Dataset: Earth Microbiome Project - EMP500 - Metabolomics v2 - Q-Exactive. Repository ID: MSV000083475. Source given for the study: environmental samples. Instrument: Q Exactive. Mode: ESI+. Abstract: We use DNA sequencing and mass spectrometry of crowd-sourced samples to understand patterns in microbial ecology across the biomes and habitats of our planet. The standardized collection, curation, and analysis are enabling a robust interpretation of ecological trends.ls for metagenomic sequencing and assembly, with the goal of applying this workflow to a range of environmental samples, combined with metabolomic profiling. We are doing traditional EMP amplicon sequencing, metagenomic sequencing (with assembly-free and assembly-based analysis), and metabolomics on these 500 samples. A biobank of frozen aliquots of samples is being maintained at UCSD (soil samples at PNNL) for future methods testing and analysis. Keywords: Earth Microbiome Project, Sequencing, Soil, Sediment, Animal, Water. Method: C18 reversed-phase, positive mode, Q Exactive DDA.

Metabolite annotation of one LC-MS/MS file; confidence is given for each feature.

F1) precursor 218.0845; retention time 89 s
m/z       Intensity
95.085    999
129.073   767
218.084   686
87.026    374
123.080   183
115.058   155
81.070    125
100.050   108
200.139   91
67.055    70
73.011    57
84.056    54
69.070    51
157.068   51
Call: Ion formula C9H16NO3S+; adduct and structure open.

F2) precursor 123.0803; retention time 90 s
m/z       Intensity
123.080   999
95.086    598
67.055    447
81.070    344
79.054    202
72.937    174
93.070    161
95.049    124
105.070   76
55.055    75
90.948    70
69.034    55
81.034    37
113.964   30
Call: Ion formula C8H11O+; adduct and structure open.

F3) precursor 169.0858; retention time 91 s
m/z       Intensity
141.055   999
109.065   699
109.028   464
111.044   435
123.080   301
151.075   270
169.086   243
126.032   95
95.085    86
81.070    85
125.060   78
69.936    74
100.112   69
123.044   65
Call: Ion formula C9H13O3+; adduct and structure open.

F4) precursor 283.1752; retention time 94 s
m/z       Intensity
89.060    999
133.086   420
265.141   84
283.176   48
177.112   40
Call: [M+H]+, C12H26O7, OCCOCCOCCOCCOCCOCCO, Hexaethylene glycol [level 2]

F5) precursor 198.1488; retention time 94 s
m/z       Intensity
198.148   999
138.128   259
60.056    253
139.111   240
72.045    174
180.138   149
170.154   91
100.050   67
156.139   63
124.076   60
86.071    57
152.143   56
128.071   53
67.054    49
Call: Ion formula C11H20NO2+; adduct and structure open.

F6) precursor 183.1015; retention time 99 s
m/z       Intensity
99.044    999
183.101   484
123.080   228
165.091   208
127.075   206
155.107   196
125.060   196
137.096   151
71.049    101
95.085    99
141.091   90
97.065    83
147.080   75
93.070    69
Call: Likely formula C10H14O3 ([M+H]+, ion C10H15O3+).

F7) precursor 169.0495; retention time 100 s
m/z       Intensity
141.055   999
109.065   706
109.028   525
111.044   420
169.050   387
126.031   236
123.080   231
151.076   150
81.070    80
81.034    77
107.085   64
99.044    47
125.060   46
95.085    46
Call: Likely formula C8H8O4 ([M+H]+, ion C8H9O4+).
Candidates for C8H8O4 [M+H]+, with the chance of each: 2,6-Dimethoxyquinone, COC1=CC(=O)C=C(OC)C1=O, p=0.18 | 2,5-Dimethoxy-1,4-benzoquinone, COC1=CC(=O)C(OC)=CC1=O, p=0.14 | 4,5-dimethoxycyclohexa-3,5-diene-1,2-dione, COC1=CC(=O)C(=O)C=C1OC, p=0.05 | 3,5-dimethoxycyclohexa-3,5-diene-1,2-dione, COC1=CC(=O)C(=O)C(OC)=C1, p=0.04 | none of these, p=0.59

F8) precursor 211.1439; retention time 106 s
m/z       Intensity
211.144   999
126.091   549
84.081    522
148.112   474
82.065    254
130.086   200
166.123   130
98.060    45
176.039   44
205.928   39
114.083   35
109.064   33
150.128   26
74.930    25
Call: Ion formula C11H19N2O2+; adduct and structure open.

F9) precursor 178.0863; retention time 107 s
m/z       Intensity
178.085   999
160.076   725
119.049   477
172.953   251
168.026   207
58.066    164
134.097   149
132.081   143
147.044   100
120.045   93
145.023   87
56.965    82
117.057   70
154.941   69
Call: Ion formula C10H12NO2+; adduct and structure open.

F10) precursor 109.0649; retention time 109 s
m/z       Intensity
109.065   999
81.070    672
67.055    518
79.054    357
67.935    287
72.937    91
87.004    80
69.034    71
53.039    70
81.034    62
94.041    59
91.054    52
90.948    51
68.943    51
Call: Likely formula C7H8O ([M+H]+, ion C7H9O+).
Candidates for C7H8O [M+H]+, with the chance of each: Benzyl alcohol, OCc1ccccc1, p=0.11 | none of these, p=0.89

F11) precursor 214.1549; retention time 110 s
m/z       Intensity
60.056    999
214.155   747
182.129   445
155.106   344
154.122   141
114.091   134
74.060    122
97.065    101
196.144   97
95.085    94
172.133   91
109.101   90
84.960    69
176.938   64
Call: Ion formula C10H20N3O2+; adduct and structure open.

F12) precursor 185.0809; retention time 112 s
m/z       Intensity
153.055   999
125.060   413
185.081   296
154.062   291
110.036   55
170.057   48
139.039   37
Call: [M+H]+, C9H12O4, COc1cc(O)cc(OC)c1OC, 3,4,5-Trimethoxyphenol [level 2]
